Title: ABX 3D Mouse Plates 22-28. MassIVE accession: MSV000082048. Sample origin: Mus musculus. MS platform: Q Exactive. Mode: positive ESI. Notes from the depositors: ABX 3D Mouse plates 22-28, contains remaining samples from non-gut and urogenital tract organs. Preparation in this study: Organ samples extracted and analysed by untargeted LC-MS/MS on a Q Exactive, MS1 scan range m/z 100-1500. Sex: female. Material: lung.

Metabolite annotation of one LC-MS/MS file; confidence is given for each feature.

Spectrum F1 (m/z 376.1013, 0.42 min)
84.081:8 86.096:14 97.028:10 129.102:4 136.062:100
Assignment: C12H19N5O7P+; most likely C12H18N5O7P as [M+H]+. No structure assigned. Likely class: Purine nucleotides.
Assigned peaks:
84.081: C5H10N+
86.096: C5H12N+
97.028: C5H5O2+
129.102: C6H13N2O+
136.062: C5H6N5+
Candidates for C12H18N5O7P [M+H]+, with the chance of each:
14% CCOP(=O)(O)OC1C(O)C(CO)OC1n1cnc2c(N)ncnc21 (in silico)
7% CCOP(=O)(O)OC1C(CO)OC(n2cnc3c(N)ncnc32)C1O (in silico)
79% not listed

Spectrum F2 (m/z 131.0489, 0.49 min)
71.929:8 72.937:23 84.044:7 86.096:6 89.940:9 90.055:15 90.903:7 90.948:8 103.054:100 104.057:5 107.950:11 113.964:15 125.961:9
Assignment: Composition C9H7O+; not identified further.
Assigned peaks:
103.054: C8H7+ (loss of CO)
Candidates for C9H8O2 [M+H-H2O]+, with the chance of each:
14% Cinnamic acid, O=C(O)C=Cc1ccccc1
86% not listed

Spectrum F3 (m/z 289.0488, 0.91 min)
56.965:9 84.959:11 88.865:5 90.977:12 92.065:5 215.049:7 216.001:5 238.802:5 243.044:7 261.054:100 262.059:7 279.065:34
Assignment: Not annotated.

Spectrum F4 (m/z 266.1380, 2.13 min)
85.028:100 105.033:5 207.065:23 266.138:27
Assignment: Composition C14H20NO4+; not identified further.
Assigned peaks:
85.028: C4H5O2+
105.033: C7H5O+
207.065: C11H11O4+ (loss of C3H9N)
266.138: precursor

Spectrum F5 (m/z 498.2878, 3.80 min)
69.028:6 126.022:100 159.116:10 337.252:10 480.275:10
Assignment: Composition C26H44NO6S+; not identified further. Likely class: Steroids and steroid derivatives.
Assigned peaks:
126.022: C2H8NO3S+
159.116: C12H15+
337.252: C24H33O+
Candidates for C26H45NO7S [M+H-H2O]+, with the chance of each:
7% taurohyocholic acid, CC(CCC(=O)NCCS(=O)(=O)O)C1CCC2C3C(O)C(O)C4CC(O)CCC4(C)C3CCC12C
4% CC(CCC(=O)NCCS(=O)(=O)O)C1CCC2C3CC(O)C4CC(O)CCC4(C)C3CC(O)C12C
89% not listed

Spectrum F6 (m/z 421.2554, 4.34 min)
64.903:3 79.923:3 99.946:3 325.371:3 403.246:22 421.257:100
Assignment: Composition C22H38NaO6+; not identified further.
Assigned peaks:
403.246: C22H36NaO5+ (loss of H2O)
421.257: precursor

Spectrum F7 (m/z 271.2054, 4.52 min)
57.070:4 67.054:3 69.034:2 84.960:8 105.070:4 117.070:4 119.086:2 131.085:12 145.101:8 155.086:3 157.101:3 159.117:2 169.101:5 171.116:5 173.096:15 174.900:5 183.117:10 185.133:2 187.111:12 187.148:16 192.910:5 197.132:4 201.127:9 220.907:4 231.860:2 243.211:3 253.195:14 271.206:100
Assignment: Composition C19H27O+; not identified further.
Assigned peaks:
57.070: C4H9+
67.054: C5H7+
69.034: C4H5O+
105.070: C8H9+
117.070: C9H9+
119.086: C9H11+
131.085: C10H11+
145.101: C11H13+
157.101: C12H13+
159.117: C12H15+
169.101: C13H13+
171.116: C13H15+
173.096: C12H13O+ (loss of C7H14)
183.117: C14H15+ (loss of C5H12O)
185.133: C14H17+ (loss of C5H10O)
187.111: C13H15O+ (loss of C6H12)
187.148: C14H19+ (loss of C5H8O)
197.132: C15H17+ (loss of C4H10O)
201.127: C14H17O+ (loss of C5H10)
243.211: C18H27+ (loss of CO)
253.195: C19H25+ (loss of H2O)
271.206: precursor

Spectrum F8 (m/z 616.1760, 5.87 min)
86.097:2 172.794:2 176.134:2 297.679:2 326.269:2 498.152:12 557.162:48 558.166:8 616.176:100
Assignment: Unassigned.

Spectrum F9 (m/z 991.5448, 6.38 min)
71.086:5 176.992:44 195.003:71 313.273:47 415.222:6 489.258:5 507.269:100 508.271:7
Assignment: Composition C44H90NaO18P2+; not identified further. Likely class: Glycerophospholipids.
Assigned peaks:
71.086: C5H11+
176.992: C3H7NaO5P+
195.003: C3H9NaO6P+
313.273: C19H37O3+

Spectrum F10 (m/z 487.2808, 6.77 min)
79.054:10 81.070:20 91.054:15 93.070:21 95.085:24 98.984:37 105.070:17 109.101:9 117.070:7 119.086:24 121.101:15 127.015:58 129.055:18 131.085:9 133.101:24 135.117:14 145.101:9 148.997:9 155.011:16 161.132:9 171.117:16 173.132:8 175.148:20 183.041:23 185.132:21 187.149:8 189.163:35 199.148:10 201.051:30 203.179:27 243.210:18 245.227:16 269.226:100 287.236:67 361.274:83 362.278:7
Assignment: C25H44O7P+; most likely C25H43O7P as [M+H]+. No structure assigned. Likely class: Glycerophospholipids.
Assigned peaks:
79.054: C6H7+
81.070: C6H9+
91.054: C7H7+
93.070: C7H9+
95.085: C7H11+
98.984: H4O4P+
105.070: C8H9+
109.101: C8H13+
117.070: C9H9+
119.086: C9H11+
121.101: C9H13+
127.015: C2H8O4P+
129.055: C6H9O3+
131.085: C10H11+
133.101: C10H13+
135.117: C10H15+
145.101: C11H13+
155.011: C3H8O5P+
161.132: C12H17+
171.117: C13H15+
173.132: C13H17+
175.148: C13H19+
183.041: C5H12O5P+
185.132: C14H17+
187.149: C14H19+
189.163: C14H21+
199.148: C15H19+
201.051: C5H14O6P+
203.179: C15H23+
243.210: C18H27+
269.226: C20H29+
287.236: C20H31O+
361.274: C23H37O3+
Candidates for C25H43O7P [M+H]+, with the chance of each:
17% CCCCCC=CCC=CCC=CCC=CCCCC(=O)OCC(O)COP(=O)(O)OCC (in silico)
4% CCCCCC=CCC=CCC=CCC=CCCCC(=O)OC(CO)COP(=O)(O)OCC (in silico)
79% not listed

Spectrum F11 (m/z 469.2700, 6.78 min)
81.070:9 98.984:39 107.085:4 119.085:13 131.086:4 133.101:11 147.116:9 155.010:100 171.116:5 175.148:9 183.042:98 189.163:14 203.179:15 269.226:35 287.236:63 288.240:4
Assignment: Composition C25H42O6P+; not identified further. This ion alone may not settle the call.
Assigned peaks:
81.070: C6H9+
98.984: H4O4P+
107.085: C8H11+
119.085: C9H11+
131.086: C10H11+
133.101: C10H13+
147.116: C11H15+
155.010: C3H8O5P+
171.116: C13H15+
175.148: C13H19+
183.042: C5H12O5P+
189.163: C14H21+
203.179: C15H23+
269.226: C20H29+
287.236: C20H31O+

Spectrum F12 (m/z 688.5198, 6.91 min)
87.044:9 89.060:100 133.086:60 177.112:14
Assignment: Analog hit: Polidocanol | CCCCCCCCCCCCOCCOCCOCCOCCOCCOCCOCCOCCOCCO | [M+NH4]+ | delta +88.0524 | +C4H8O2. That gives C34H70O12 ([M+NH4]+). The formula is firmer than the structure.
Assigned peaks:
87.044: C4H7O2+
89.060: C4H9O2+
133.086: C6H13O3+
177.112: C8H17O4+
